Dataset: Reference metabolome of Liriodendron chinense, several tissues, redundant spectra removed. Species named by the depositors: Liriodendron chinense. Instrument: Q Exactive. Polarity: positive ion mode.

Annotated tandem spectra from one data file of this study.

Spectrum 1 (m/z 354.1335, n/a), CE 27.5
strong (>30%): 277.086 [C18H13O3+ loss of C2H7NO2] 219.081 [C16H11O+] 247.075 [C17H11O2+] 294.114
medium (5-30%): 278.093 262.063 [C17H10O3+•] 279.065 [C17H11O4+ loss of C3H9NO] 235.075 [C16H11O2+] 309.112 [C19H17O4+ loss of CH3NO] 322.107 [C19H16NO4+ loss of CH4O] 263.070 [C17H11O3+ loss of C3H9NO2] 279.098 265.086 [C17H13O3+ loss of C3H7NO2] 294.087 204.079
weak (<5%): 191.085 [C15H11+] 204.060 304.097 [C19H14NO3+ loss of CH6O2] 220.085 189.070 262.088 248.080
Annotation?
The ion is C20H20NO5+.

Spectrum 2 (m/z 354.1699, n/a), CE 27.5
strong (>30%): 295.133 [C19H19O3+ loss of C2H5NO] 263.107 [C18H15O2+ loss of C3H9NO2] 322.144 [C20H20NO3+ loss of CH4O] 265.085 [C17H13O3+ loss of C4H11NO] 280.109 [C18H16O3+•] 307.120 [C19H17NO3+•] 249.115 [C17H15NO+•] 264.115 [C18H16O2+•] 265.110 [C17H15NO2+•] 249.090 [C17H13O2+]
medium (5-30%): 250.086 [C16H12NO2+] 86.061 [C4H8NO+] 219.080 [C16H11O+] 248.084 [C17H12O2+•] 233.060 232.089 [C17H12O+•] 221.096 [C16H13O+] 280.134 [C18H18NO2+ loss of C3H6O2] 354.170 [C21H24NO4+ (precursor)] 233.096 [C17H13O+] 205.065 [C15H9O+] 237.091 [C16H13O2+]
Annotation?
The ion is C21H24NO4+. Likely class: Aporphines.

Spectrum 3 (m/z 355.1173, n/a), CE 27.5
strong (>30%): 194.094 [C11H14O3+•] 105.070 [C8H9+] 193.086 [C11H13O3+] 201.055 [C12H9O3+]
medium (5-30%): 133.065 [C9H9O+] 355.117 [C20H19O6+ (precursor)] 97.065 [C6H9O+] 167.070 [C9H11O3+] 145.065 [C10H9O+] 173.060 [C11H9O2+] 115.055 [C9H7+] 187.039 [C11H7O3+] 163.039 [C9H7O3+] 161.060 [C10H9O2+] 179.070 [C10H11O3+] 280.073 [C17H12O4+•] 79.055 [C6H7+] 181.050 [C9H9O4+] 103.055 [C8H7+] 147.044 [C9H7O2+] 131.049 [C9H7O+] 119.049 [C8H7O+]
What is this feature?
C20H19O6+; most likely C20H18O6 as [M+H]+. No structure assigned.
